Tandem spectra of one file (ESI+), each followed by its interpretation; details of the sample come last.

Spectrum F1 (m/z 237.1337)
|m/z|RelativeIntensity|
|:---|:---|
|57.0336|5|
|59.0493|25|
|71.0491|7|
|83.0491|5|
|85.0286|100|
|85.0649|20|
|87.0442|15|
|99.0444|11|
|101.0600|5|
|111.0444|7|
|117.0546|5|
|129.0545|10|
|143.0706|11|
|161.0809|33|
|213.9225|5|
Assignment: C10H21O6+; most likely C10H20O6 as [M+H]+. No structure assigned. Likely class: Organooxygen compounds. Retention time: 121 s.
Peak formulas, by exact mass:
57.0336: C3H5O+
59.0493: C3H7O+
71.0491: C4H7O+
83.0491: C5H7O+
85.0286: C4H5O2+
85.0649: C5H9O+
87.0442: C4H7O2+
99.0444: C5H7O2+
101.0600: C5H9O2+
111.0444: C6H7O2+
117.0546: C5H9O3+
129.0545: C6H9O3+
143.0706: C7H11O3+ (C3H10O3 lost)
161.0809: C7H13O4+ (C3H8O2 lost)

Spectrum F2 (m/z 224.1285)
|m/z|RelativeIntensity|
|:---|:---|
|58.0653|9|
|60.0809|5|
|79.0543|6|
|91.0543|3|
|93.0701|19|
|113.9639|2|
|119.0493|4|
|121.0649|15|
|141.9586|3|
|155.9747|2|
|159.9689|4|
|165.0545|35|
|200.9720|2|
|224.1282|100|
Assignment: Composition C12H18NO3+; not identified further. Retention time: 123 s.
Peak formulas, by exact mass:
58.0653: C3H8N+
60.0809: C3H10N+
79.0543: C6H7+
91.0543: C7H7+
93.0701: C7H9+
119.0493: C8H7O+
121.0649: C8H9O+
165.0545: C9H9O3+ (C3H9N lost)
224.1282: C12H18NO3+ precursor

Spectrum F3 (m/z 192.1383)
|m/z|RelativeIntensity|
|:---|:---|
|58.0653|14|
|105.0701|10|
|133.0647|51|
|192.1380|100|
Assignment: Composition C12H18NO+; not identified further. Retention time: 124 s.
Ranked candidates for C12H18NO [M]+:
(4-acetylphenyl)methyl-trimethylazanium, CC(=O)c1ccc(C[N+](C)(C)C)cc1 (0.30)
other (0.70)
Peak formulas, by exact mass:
58.0653: C3H8N+
105.0701: C8H9+ (C4H9NO lost)
133.0647: C9H9O+ (C3H9N lost)
192.1380: C12H18NO+ precursor

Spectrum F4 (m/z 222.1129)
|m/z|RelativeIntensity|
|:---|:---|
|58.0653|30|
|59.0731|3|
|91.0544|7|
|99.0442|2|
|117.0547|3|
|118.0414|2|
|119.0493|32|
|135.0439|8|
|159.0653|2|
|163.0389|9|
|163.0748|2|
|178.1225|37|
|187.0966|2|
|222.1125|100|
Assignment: Composition C12H16NO3+; not identified further. Retention time: 127 s.
Ranked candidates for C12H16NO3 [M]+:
C[N+](C)(C)CC(=O)c1ccc(C(=O)O)cc1 (in silico) (0.09)
C[N+](C)(C)C(C(=O)O)C(=O)c1ccccc1 (in silico) (0.07)
other (0.84)
Peak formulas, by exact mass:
58.0653: C3H8N+
91.0544: C7H7+
99.0442: C5H7O2+
117.0547: C5H9O3+
119.0493: C8H7O+
135.0439: C8H7O2+ (C4H9NO lost)
163.0389: C9H7O3+ (C3H9N lost)
163.0748: C10H11O2+ (C2H5NO lost)
178.1225: C11H16NO+ (CO2 lost)
222.1125: C12H16NO3+ precursor

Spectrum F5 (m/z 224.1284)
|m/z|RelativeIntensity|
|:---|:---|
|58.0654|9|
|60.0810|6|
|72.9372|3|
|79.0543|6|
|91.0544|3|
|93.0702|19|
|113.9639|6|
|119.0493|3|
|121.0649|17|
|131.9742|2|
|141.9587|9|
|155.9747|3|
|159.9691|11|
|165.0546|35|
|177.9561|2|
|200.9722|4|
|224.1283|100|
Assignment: Composition C12H18NO3+; not identified further. Retention time: 129 s.
Peak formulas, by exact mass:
58.0654: C3H8N+
60.0810: C3H10N+
79.0543: C6H7+
91.0544: C7H7+
93.0702: C7H9+
119.0493: C8H7O+
121.0649: C8H9O+
165.0546: C9H9O3+ (C3H9N lost)
224.1283: C12H18NO3+ precursor

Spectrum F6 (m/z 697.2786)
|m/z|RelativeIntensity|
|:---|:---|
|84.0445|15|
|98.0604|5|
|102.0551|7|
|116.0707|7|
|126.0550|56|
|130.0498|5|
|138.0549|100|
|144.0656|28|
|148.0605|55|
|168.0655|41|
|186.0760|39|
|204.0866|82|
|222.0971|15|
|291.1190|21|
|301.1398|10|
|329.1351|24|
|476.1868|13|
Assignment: C27H45N4O17+; most likely C27H44N4O17 as [M+H]+. No structure assigned. Retention time: 129 s.
Ranked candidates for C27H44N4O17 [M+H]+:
(NAG)(NAM)-Ae, CC(=O)NC1C(OC2C(CO)OC(O)C(NC(C)=O)C2OC(C)C(=O)NC(C)C(=O)NC(CCC(=O)O)C(=O)O)OC(CO)C(O)C1O (0.36)
other (0.64)
Peak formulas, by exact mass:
84.0445: C4H6NO+
98.0604: C5H8NO+
102.0551: C4H8NO2+
116.0707: C5H10NO2+
126.0550: C6H8NO2+
130.0498: C5H8NO3+
138.0549: C7H8NO2+
144.0656: C6H10NO3+
148.0605: C5H10NO4+
168.0655: C8H10NO3+
186.0760: C8H12NO4+
204.0866: C8H14NO5+
222.0971: C8H16NO6+
291.1190: C11H19N2O7+
301.1398: C13H21N2O6+
329.1351: C14H21N2O7+
476.1868: C19H30N3O11+

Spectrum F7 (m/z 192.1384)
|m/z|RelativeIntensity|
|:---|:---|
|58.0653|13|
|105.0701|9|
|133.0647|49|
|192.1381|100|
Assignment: Composition C12H18NO+; not identified further. Retention time: 130 s.
Ranked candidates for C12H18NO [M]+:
(4-acetylphenyl)methyl-trimethylazanium, CC(=O)c1ccc(C[N+](C)(C)C)cc1 (0.30)
other (0.70)
Peak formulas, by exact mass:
58.0653: C3H8N+
105.0701: C8H9+ (C4H9NO lost)
133.0647: C9H9O+ (C3H9N lost)
192.1381: C12H18NO+ precursor

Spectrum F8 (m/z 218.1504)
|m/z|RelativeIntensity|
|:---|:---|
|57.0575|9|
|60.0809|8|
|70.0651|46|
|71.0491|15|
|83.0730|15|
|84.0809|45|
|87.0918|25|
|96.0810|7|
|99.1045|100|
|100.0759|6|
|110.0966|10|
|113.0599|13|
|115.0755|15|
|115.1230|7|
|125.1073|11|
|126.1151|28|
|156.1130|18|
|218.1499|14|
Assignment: Ion formula probably C9H20N3O3+. Retention time: 131 s.
Peak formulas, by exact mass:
60.0809: C3H10N+
70.0651: C4H8N+
71.0491: C4H7O+
84.0809: C5H10N+
87.0918: C4H11N2+
96.0810: C6H10N+
100.0759: C5H10NO+
110.0966: C7H12N+
113.0599: C6H9O2+
115.0755: C6H11O2+
115.1230: C6H15N2+
125.1073: C7H13N2+ (C2H7NO3 lost)
156.1130: C7H14N3O+ (C2H6O2 lost)
218.1499: C9H20N3O3+ precursor

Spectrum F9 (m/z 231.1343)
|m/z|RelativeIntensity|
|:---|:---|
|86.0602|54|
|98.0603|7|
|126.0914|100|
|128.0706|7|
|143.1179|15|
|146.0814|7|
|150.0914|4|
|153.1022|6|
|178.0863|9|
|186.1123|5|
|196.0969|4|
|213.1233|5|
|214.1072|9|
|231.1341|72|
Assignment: Composition C10H19N2O4+; not identified further. Retention time: 132 s.
Peak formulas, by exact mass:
86.0602: C4H8NO+
98.0603: C5H8NO+
126.0914: C7H12NO+
128.0706: C6H10NO2+
143.1179: C7H15N2O+ (C3H4O3 lost)
146.0814: C6H12NO3+ (C4H7NO lost)
150.0914: C9H12NO+ (CH7NO3 lost)
153.1022: C8H13N2O+ (C2H6O3 lost)
178.0863: C10H12NO2+ (2 H2O + NH3 lost)
186.1123: C9H16NO3+ (CH3NO lost)
196.0969: C10H14NO3+ (H2O + NH3 lost)
213.1233: C10H17N2O3+ (H2O lost)
214.1072: C10H16NO4+ (NH3 lost)
231.1341: C10H19N2O4+ precursor

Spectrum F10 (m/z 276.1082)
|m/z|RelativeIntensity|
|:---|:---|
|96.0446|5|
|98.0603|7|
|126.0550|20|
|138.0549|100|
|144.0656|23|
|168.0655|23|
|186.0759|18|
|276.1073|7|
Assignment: Composition C11H18NO7+; not identified further. Likely class: Organooxygen compounds. Retention time: 132 s.
Peak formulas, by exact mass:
96.0446: C5H6NO+
98.0603: C5H8NO+
126.0550: C6H8NO2+
138.0549: C7H8NO2+
144.0656: C6H10NO3+
168.0655: C8H10NO3+
186.0759: C8H12NO4+ (C3H6O3 lost)
276.1073: C11H18NO7+ precursor

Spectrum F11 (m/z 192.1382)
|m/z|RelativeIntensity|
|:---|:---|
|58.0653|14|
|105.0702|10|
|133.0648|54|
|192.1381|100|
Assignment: Composition C12H18NO+; not identified further. Retention time: 135 s.
Ranked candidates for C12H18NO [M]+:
(4-acetylphenyl)methyl-trimethylazanium, CC(=O)c1ccc(C[N+](C)(C)C)cc1 (0.30)
other (0.70)
Peak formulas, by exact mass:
58.0653: C3H8N+
105.0702: C8H9+ (C4H9NO lost)
133.0648: C9H9O+ (C3H9N lost)
192.1381: C12H18NO+ precursor

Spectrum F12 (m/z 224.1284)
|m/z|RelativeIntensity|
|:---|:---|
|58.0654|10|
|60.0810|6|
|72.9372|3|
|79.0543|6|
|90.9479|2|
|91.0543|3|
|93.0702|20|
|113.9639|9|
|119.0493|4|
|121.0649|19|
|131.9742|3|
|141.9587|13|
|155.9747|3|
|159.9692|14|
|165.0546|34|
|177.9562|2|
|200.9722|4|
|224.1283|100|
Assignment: Composition C12H18NO3+; not identified further. Retention time: 135 s.
Peak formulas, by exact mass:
58.0654: C3H8N+
60.0810: C3H10N+
79.0543: C6H7+
91.0543: C7H7+
93.0702: C7H9+
119.0493: C8H7O+
121.0649: C8H9O+
165.0546: C9H9O3+ (C3H9N lost)
224.1283: C12H18NO3+ precursor

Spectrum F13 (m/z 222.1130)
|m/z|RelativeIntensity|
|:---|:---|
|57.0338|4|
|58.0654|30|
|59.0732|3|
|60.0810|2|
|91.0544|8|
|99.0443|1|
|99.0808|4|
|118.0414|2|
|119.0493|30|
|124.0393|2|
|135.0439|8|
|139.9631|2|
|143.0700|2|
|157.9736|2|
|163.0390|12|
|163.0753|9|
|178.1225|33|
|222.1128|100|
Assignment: Composition C12H16NO3+; not identified further. Retention time: 140 s.
Ranked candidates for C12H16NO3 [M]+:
C[N+](C)(C)CC(=O)c1ccc(C(=O)O)cc1 (in silico) (0.09)
C[N+](C)(C)C(C(=O)O)C(=O)c1ccccc1 (in silico) (0.07)
other (0.84)
Peak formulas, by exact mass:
57.0338: C3H5O+
58.0654: C3H8N+
60.0810: C3H10N+
91.0544: C7H7+
99.0443: C5H7O2+
99.0808: C6H11O+
119.0493: C8H7O+
124.0393: C6H6NO2+ (C6H10O lost)
135.0439: C8H7O2+ (C4H9NO lost)
143.0700: C7H11O3+ (C5H5N lost)
163.0390: C9H7O3+ (C3H9N lost)
163.0753: C10H11O2+ (C2H5NO lost)
178.1225: C11H16NO+ (CO2 lost)
222.1128: C12H16NO3+ precursor

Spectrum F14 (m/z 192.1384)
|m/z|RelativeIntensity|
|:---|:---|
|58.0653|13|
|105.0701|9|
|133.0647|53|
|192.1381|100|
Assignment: Composition C12H18NO+; not identified further. Retention time: 141 s.
Ranked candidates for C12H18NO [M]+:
(4-acetylphenyl)methyl-trimethylazanium, CC(=O)c1ccc(C[N+](C)(C)C)cc1 (0.30)
other (0.70)
Peak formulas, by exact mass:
58.0653: C3H8N+
105.0701: C8H9+ (C4H9NO lost)
133.0647: C9H9O+ (C3H9N lost)
192.1381: C12H18NO+ precursor

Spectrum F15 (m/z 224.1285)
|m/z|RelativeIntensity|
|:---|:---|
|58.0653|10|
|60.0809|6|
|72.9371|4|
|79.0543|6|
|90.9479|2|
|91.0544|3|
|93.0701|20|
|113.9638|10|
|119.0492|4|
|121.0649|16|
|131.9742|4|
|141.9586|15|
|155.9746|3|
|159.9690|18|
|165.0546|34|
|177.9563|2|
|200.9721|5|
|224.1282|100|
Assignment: Composition C12H18NO3+; not identified further. Retention time: 142 s.
Peak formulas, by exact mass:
58.0653: C3H8N+
60.0809: C3H10N+
79.0543: C6H7+
91.0544: C7H7+
93.0701: C7H9+
119.0492: C8H7O+
121.0649: C8H9O+
165.0546: C9H9O3+ (C3H9N lost)
224.1282: C12H18NO3+ precursor

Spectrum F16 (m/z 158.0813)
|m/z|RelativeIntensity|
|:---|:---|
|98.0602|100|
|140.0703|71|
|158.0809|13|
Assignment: C7H12NO3+; most likely C7H11NO3 as [M+H]+. No structure assigned. Retention time: 144 s.
Ranked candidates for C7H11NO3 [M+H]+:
(1-methyl-5-oxopyrrolidin-2-yl) acetate, CC(=O)OC1CCC(=O)N1C (0.37)
2-oxo-1-pyrrolidinepropionate, O=C(O)CCN1CCCC1=O (0.11)
other (0.52)
Peak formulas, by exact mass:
98.0602: C5H8NO+ (C2H4O2 lost)
140.0703: C7H10NO2+ (H2O lost)
158.0809: C7H12NO3+ precursor

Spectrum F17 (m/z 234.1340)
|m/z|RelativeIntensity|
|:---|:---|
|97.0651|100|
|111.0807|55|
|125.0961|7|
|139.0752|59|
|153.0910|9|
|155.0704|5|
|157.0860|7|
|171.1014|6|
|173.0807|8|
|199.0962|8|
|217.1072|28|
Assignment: Composition C10H20NO5+; not identified further. Retention time: 144 s.
Peak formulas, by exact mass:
97.0651: C6H9O+
111.0807: C7H11O+
125.0961: C8H13O+
139.0752: C8H11O2+ (C2H9NO3 lost)
153.0910: C9H13O2+ (CH7NO3 lost)
155.0704: C8H11O3+ (C2H9NO2 lost)
157.0860: C8H13O3+ (C2H7NO2 lost)
171.1014: C9H15O3+ (CH5NO2 lost)
173.0807: C8H13O4+ (C2H7NO lost)
199.0962: C10H15O4+ (H2O + NH3 lost)
217.1072: C10H17O5+ (NH3 lost)

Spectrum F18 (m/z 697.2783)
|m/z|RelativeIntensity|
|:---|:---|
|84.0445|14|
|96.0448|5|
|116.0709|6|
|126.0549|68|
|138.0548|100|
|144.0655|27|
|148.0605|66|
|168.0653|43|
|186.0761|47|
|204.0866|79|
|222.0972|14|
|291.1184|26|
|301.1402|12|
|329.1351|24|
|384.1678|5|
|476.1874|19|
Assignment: C27H45N4O17+; most likely C27H44N4O17 as [M+H]+. No structure assigned. Retention time: 145 s.
Ranked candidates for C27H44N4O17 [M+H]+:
(NAG)(NAM)-Ae, CC(=O)NC1C(OC2C(CO)OC(O)C(NC(C)=O)C2OC(C)C(=O)NC(C)C(=O)NC(CCC(=O)O)C(=O)O)OC(CO)C(O)C1O (0.36)
other (0.64)
Peak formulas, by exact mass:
84.0445: C4H6NO+
96.0448: C5H6NO+
116.0709: C5H10NO2+
126.0549: C6H8NO2+
138.0548: C7H8NO2+
144.0655: C6H10NO3+
148.0605: C5H10NO4+
168.0653: C8H10NO3+
186.0761: C8H12NO4+
204.0866: C8H14NO5+
222.0972: C8H16NO6+
301.1402: C13H21N2O6+
329.1351: C14H21N2O7+
476.1874: C19H30N3O11+

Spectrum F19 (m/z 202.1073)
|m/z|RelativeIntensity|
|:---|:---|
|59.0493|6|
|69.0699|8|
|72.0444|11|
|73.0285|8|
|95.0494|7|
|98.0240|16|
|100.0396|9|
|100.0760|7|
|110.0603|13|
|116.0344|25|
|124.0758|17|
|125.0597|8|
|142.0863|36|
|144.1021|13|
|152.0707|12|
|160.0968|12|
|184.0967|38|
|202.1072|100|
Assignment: Composition C9H16NO4+; not identified further. Likely class: Organooxygen compounds. Retention time: 146 s.
Peak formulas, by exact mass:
59.0493: C3H7O+
69.0699: C5H9+
72.0444: C3H6NO+
73.0285: C3H5O2+
95.0494: C6H7O+
98.0240: C4H4NO2+
100.0396: C4H6NO2+
100.0760: C5H10NO+
110.0603: C6H8NO+ (C3H8O3 lost)
116.0344: C4H6NO3+ (C5H10O lost)
124.0758: C7H10NO+ (C2H6O3 lost)
125.0597: C7H9O2+ (C2H7NO2 lost)
142.0863: C7H12NO2+ (C2H4O2 lost)
144.1021: C7H14NO2+ (C2H2O2 lost)
152.0707: C8H10NO2+ (CH6O2 lost)
160.0968: C7H14NO3+ (C2H2O lost)
184.0967: C9H14NO3+ (H2O lost)
202.1072: C9H16NO4+ precursor

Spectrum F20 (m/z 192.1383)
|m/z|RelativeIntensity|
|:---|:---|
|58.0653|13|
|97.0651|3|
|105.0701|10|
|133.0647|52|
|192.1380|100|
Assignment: Composition C12H18NO+; not identified further. Retention time: 147 s.
Ranked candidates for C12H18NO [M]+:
(4-acetylphenyl)methyl-trimethylazanium, CC(=O)c1ccc(C[N+](C)(C)C)cc1 (0.40)
trimethyl-(2-oxo-1-phenylpropyl)azanium, CC(=O)C(c1ccccc1)[N+](C)(C)C (0.04)
other (0.56)
Peak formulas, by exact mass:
58.0653: C3H8N+
97.0651: C6H9O+ (C6H9N lost)
105.0701: C8H9+ (C4H9NO lost)
133.0647: C9H9O+ (C3H9N lost)
192.1380: C12H18NO+ precursor

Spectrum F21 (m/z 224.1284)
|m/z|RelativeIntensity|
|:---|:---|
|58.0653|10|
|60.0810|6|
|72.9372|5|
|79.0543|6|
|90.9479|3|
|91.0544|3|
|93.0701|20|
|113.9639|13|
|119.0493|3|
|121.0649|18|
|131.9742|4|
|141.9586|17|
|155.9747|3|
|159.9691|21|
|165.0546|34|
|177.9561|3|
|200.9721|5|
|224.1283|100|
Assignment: Composition C12H18NO3+; not identified further. Retention time: 149 s.
Peak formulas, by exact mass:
58.0653: C3H8N+
60.0810: C3H10N+
79.0543: C6H7+
91.0544: C7H7+
93.0701: C7H9+
119.0493: C8H7O+
121.0649: C8H9O+
165.0546: C9H9O3+ (C3H9N lost)
224.1283: C12H18NO3+ precursor

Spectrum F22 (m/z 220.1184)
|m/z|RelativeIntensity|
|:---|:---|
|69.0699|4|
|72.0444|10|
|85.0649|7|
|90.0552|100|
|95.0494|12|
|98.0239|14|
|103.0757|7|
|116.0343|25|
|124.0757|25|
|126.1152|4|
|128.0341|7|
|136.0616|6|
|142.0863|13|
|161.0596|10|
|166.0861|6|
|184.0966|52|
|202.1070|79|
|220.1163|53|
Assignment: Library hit: pantothenic acid; C9H17NO5; [M+H]+; CC(C)(CO)C(O)C(=O)NCCC(=O)O. Compound class: Organooxygen compounds. Retention time: 151 s.
Peak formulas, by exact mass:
69.0699: C5H9+
72.0444: C3H6NO+
85.0649: C5H9O+
90.0552: C3H8NO2+
95.0494: C6H7O+
98.0239: C4H4NO2+
103.0757: C5H11O2+ (piece *C(O)C(C)(C)CO)
116.0343: C4H6NO3+ (piece *C(=O)NCCC(=O)O)
124.0757: C7H10NO+ (C2H8O4 lost)
142.0863: C7H12NO2+ (C2H6O3 lost)
184.0966: C9H14NO3+ (2 H2O lost)
202.1070: C9H16NO4+ (H2O lost)
220.1163: C9H18NO5+ precursor

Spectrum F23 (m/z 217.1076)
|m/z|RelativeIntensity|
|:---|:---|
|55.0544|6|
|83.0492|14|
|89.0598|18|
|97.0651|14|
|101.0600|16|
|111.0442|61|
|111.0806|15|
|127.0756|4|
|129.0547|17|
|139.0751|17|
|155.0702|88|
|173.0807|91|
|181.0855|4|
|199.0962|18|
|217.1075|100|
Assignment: Composition C10H17O5+; not identified further. Retention time: 152 s.
Peak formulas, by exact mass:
55.0544: C4H7+
83.0492: C5H7O+
89.0598: C4H9O2+
97.0651: C6H9O+
101.0600: C5H9O2+
111.0442: C6H7O2+
111.0806: C7H11O+
127.0756: C7H11O2+ (C3H6O3 lost)
129.0547: C6H9O3+ (C4H8O2 lost)
139.0751: C8H11O2+ (C2H6O3 lost)
155.0702: C8H11O3+ (C2H6O2 lost)
173.0807: C8H13O4+ (C2H4O lost)
181.0855: C10H13O3+ (2 H2O lost)
199.0962: C10H15O4+ (H2O lost)
217.1075: C10H17O5+ precursor

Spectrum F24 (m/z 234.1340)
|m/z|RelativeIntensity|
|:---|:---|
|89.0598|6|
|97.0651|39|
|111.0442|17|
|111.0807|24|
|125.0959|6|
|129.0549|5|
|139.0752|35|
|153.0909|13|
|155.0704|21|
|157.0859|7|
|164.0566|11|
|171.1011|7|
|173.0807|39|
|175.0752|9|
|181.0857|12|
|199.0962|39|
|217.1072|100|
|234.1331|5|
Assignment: C10H20NO5+; most likely C10H16O5 as [M+NH4]+. No structure assigned. Retention time: 152 s.
Peak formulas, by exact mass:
89.0598: C4H9O2+
97.0651: C6H9O+
111.0442: C6H7O2+
111.0807: C7H11O+
125.0959: C8H13O+
129.0549: C6H9O3+
139.0752: C8H11O2+ (C2H9NO3 lost)
153.0909: C9H13O2+ (CH7NO3 lost)
155.0704: C8H11O3+ (C2H9NO2 lost)
157.0859: C8H13O3+ (C2H7NO2 lost)
171.1011: C9H15O3+ (CH5NO2 lost)
173.0807: C8H13O4+ (C2H7NO lost)
181.0857: C10H13O3+ (2 H2O + NH3 lost)
199.0962: C10H15O4+ (H2O + NH3 lost)
217.1072: C10H17O5+ (NH3 lost)
234.1331: C10H20NO5+ precursor

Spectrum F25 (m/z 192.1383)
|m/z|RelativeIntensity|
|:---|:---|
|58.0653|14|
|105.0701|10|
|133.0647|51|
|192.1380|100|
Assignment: Composition C12H18NO+; not identified further. Retention time: 153 s.
Ranked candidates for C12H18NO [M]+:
(4-acetylphenyl)methyl-trimethylazanium, CC(=O)c1ccc(C[N+](C)(C)C)cc1 (0.30)
other (0.70)
Peak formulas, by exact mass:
58.0653: C3H8N+
105.0701: C8H9+ (C4H9NO lost)
133.0647: C9H9O+ (C3H9N lost)
192.1380: C12H18NO+ precursor

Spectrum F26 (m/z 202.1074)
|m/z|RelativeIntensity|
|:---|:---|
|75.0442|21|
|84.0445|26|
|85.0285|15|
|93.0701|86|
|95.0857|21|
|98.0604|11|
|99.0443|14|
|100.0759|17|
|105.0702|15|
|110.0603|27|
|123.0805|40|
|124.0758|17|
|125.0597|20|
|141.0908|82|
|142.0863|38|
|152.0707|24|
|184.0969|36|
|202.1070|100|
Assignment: Composition C9H16NO4+; not identified further. Retention time: 153 s.
Peak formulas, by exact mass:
75.0442: C3H7O2+
84.0445: C4H6NO+
85.0285: C4H5O2+
93.0701: C7H9+
95.0857: C7H11+
98.0604: C5H8NO+
99.0443: C5H7O2+
100.0759: C5H10NO+
105.0702: C8H9+ (CH7NO4 lost)
110.0603: C6H8NO+ (C3H8O3 lost)
123.0805: C8H11O+ (CH5NO3 lost)
124.0758: C7H10NO+ (C2H6O3 lost)
125.0597: C7H9O2+ (C2H7NO2 lost)
141.0908: C8H13O2+ (CH3NO2 lost)
142.0863: C7H12NO2+ (C2H4O2 lost)
152.0707: C8H10NO2+ (CH6O2 lost)
184.0969: C9H14NO3+ (H2O lost)
202.1070: C9H16NO4+ precursor

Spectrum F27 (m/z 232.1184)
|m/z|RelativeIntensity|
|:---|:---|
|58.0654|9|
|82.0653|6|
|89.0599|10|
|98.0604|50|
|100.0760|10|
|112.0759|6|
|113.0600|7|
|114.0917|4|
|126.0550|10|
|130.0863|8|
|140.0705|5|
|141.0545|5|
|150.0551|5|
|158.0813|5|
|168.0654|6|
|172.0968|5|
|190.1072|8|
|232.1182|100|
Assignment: Composition C10H18NO5+; not identified further. Retention time: 154 s.
Peak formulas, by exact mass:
58.0654: C3H8N+
82.0653: C5H8N+
89.0599: C4H9O2+
98.0604: C5H8NO+
100.0760: C5H10NO+
112.0759: C6H10NO+
113.0600: C6H9O2+
114.0917: C6H12NO+
126.0550: C6H8NO2+
130.0863: C6H12NO2+
140.0705: C7H10NO2+ (C3H8O3 lost)
141.0545: C7H9O3+ (C3H9NO2 lost)
150.0551: C8H8NO2+ (C2H10O3 lost)
158.0813: C7H12NO3+ (C3H6O2 lost)
168.0654: C8H10NO3+ (C2H8O2 lost)
172.0968: C8H14NO3+ (C2H4O2 lost)
190.1072: C8H16NO4+ (C2H2O lost)
232.1182: C10H18NO5+ precursor

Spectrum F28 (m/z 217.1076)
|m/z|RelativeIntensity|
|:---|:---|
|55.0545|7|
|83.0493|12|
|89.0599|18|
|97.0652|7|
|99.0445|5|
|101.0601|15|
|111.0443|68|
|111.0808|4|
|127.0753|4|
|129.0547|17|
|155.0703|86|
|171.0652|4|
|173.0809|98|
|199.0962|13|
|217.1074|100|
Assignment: Composition C10H17O5+; not identified further. Retention time: 158 s.
Peak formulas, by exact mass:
55.0545: C4H7+
83.0493: C5H7O+
89.0599: C4H9O2+
97.0652: C6H9O+
99.0445: C5H7O2+
101.0601: C5H9O2+
111.0443: C6H7O2+
111.0808: C7H11O+
127.0753: C7H11O2+ (C3H6O3 lost)
129.0547: C6H9O3+ (C4H8O2 lost)
155.0703: C8H11O3+ (C2H6O2 lost)
171.0652: C8H11O4+ (C2H6O lost)
173.0809: C8H13O4+ (C2H4O lost)
199.0962: C10H15O4+ (H2O lost)
217.1074: C10H17O5+ precursor

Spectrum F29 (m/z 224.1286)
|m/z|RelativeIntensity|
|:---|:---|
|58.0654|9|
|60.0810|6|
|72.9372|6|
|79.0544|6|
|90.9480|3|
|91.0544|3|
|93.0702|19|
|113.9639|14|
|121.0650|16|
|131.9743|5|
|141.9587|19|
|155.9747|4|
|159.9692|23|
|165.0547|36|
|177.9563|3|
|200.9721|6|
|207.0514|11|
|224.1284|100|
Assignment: Composition C12H18NO3+; not identified further. Retention time: 158 s.
Peak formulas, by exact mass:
58.0654: C3H8N+
60.0810: C3H10N+
79.0544: C6H7+
91.0544: C7H7+
93.0702: C7H9+
121.0650: C8H9O+
165.0547: C9H9O3+ (C3H9N lost)
224.1284: C12H18NO3+ precursor

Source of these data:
Species named by the depositors: Cyanobacteria
MS platform: Q Exactive
Preparation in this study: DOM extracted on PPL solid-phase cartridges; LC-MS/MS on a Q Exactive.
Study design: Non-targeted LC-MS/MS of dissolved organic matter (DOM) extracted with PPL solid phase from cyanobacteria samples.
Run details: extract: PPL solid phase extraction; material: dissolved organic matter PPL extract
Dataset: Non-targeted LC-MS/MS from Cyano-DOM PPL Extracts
